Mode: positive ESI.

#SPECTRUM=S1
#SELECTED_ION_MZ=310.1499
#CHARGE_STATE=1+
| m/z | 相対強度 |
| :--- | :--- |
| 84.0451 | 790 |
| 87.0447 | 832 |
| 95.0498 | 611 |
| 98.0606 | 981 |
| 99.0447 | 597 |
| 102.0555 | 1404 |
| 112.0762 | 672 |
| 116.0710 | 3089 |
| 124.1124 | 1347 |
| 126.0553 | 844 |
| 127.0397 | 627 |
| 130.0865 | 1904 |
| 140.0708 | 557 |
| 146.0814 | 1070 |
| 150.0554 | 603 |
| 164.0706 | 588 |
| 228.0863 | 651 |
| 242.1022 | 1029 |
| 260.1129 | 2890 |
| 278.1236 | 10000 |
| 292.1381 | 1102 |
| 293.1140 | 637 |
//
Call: Composition C12H24NO8+; not identified further. Observed at 0.6 min.
Peak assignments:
- 278.1236 C11H20NO7+ loss of CH4O
- 260.1129 C11H18NO6+ loss of CH6O2
- 242.1022 C11H16NO5+ loss of CH8O3
- 164.0706 C9H10NO2+
- 150.0554 C8H8NO2+
- 146.0814 C6H12NO3+
- 140.0708 C7H10NO2+
- 130.0865 C6H12NO2+
- 127.0397 C6H7O3+
- 126.0553 C6H8NO2+
- 124.1124 C8H14N+
- 116.0710 C5H10NO2+
- 112.0762 C6H10NO+
- 102.0555 C4H8NO2+
- 99.0447 C5H7O2+
- 98.0606 C5H8NO+
- 95.0498 C6H7O+
- 87.0447 C4H7O2+
- 84.0451 C4H6NO+

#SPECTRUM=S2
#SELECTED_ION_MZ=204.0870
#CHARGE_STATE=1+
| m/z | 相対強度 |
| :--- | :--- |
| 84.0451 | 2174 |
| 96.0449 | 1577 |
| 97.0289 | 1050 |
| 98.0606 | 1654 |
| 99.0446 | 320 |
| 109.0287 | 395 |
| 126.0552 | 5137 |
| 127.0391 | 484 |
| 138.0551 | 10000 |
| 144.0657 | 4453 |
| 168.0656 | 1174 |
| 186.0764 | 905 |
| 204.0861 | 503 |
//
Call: Composition C8H14NO5+; not identified further. Likely class: Organooxygen compounds. May be an in-source fragment. Observed at 0.7 min.
Peak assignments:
- 204.0861 C8H14NO5+ (precursor)
- 186.0764 C8H12NO4+ loss of H2O
- 168.0656 C8H10NO3+ loss of 2 H2O
- 144.0657 C6H10NO3+ loss of C2H4O2
- 138.0551 C7H8NO2+ loss of CH6O3
- 127.0391 C6H7O3+ loss of C2H7NO2
- 126.0552 C6H8NO2+ loss of C2H6O3
- 98.0606 C5H8NO+
- 97.0289 C5H5O2+
- 96.0449 C5H6NO+
- 84.0451 C4H6NO+

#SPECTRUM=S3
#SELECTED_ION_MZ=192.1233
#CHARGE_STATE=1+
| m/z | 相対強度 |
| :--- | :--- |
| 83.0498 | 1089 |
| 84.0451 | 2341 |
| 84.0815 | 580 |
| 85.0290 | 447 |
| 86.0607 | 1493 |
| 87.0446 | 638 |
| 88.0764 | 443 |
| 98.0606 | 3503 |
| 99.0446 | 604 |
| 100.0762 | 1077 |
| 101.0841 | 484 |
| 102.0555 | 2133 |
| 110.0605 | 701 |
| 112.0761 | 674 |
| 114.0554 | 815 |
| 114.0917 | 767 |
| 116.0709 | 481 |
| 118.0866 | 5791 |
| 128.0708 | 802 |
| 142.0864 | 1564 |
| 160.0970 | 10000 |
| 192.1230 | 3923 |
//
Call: Composition C8H18NO4+; not identified further. Likely class: Organooxygen compounds. Observed at 0.7 min.
Peak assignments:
- 192.1230 C8H18NO4+ (precursor)
- 160.0970 C7H14NO3+ loss of CH4O
- 142.0864 C7H12NO2+ loss of CH6O2
- 128.0708 C6H10NO2+ loss of C2H8O2
- 118.0866 C5H12NO2+ loss of C3H6O2
- 116.0709 C5H10NO2+ loss of C3H8O2
- 114.0917 C6H12NO+ loss of C2H6O3
- 114.0554 C5H8NO2+ loss of C3H10O2
- 112.0761 C6H10NO+ loss of C2H8O3
- 110.0605 C6H8NO+ loss of C2H10O3
- 102.0555 C4H8NO2+ loss of C4H10O2
- 100.0762 C5H10NO+ loss of C3H8O3
- 99.0446 C5H7O2+ loss of C3H11NO2
- 98.0606 C5H8NO+ loss of C3H10O3
- 88.0764 C4H10NO+
- 87.0446 C4H7O2+
- 86.0607 C4H8NO+
- 85.0290 C4H5O2+
- 84.0815 C5H10N+
- 84.0451 C4H6NO+
- 83.0498 C5H7O+

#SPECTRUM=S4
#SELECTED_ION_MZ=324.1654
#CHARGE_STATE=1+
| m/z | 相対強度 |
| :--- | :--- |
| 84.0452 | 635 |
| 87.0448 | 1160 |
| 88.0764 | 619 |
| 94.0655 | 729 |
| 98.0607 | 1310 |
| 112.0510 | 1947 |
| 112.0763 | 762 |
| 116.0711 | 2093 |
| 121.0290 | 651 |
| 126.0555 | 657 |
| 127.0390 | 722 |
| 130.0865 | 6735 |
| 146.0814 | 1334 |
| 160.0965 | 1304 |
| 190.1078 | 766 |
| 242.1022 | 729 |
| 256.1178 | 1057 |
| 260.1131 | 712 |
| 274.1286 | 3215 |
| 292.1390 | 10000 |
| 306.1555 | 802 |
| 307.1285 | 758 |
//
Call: Composition C13H26NO8+; not identified further. Likely class: Organooxygen compounds. Observed at 0.7 min.
Peak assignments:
- 306.1555 C13H24NO7+ loss of H2O
- 292.1390 C12H22NO7+ loss of CH4O
- 274.1286 C12H20NO6+ loss of CH6O2
- 260.1131 C11H18NO6+ loss of C2H8O2
- 190.1078 C8H16NO4+
- 160.0965 C7H14NO3+
- 146.0814 C6H12NO3+
- 130.0865 C6H12NO2+
- 127.0390 C6H7O3+
- 126.0555 C6H8NO2+
- 121.0290 C7H5O2+
- 116.0711 C5H10NO2+
- 112.0763 C6H10NO+
- 98.0607 C5H8NO+
- 94.0655 C6H8N+
- 88.0764 C4H10NO+
- 87.0448 C4H7O2+
- 84.0452 C4H6NO+

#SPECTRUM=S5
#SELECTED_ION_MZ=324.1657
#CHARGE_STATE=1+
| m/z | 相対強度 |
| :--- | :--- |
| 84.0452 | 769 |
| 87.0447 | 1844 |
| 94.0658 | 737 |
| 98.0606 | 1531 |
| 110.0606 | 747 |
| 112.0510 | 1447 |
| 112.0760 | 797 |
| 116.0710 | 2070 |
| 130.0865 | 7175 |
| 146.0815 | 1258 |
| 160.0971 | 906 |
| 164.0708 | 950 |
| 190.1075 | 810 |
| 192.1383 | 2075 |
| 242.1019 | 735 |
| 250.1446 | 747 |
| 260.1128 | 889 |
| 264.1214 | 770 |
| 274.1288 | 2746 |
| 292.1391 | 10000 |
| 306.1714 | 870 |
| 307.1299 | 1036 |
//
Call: C13H26NO8+; most likely C13H25NO8 as [M+H]+. No structure assigned. Likely class: Organooxygen compounds. Observed at 0.6 min.
Peak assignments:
- 292.1391 C12H22NO7+ loss of CH4O
- 274.1288 C12H20NO6+ loss of CH6O2
- 260.1128 C11H18NO6+ loss of C2H8O2
- 192.1383 C12H18NO+
- 190.1075 C8H16NO4+
- 164.0708 C9H10NO2+
- 160.0971 C7H14NO3+
- 146.0815 C6H12NO3+
- 130.0865 C6H12NO2+
- 116.0710 C5H10NO2+
- 112.0760 C6H10NO+
- 110.0606 C6H8NO+
- 98.0606 C5H8NO+
- 94.0658 C6H8N+
- 87.0447 C4H7O2+
- 84.0452 C4H6NO+

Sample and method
Source given for the study: environmental samples
Instrument: Q Exactive
Study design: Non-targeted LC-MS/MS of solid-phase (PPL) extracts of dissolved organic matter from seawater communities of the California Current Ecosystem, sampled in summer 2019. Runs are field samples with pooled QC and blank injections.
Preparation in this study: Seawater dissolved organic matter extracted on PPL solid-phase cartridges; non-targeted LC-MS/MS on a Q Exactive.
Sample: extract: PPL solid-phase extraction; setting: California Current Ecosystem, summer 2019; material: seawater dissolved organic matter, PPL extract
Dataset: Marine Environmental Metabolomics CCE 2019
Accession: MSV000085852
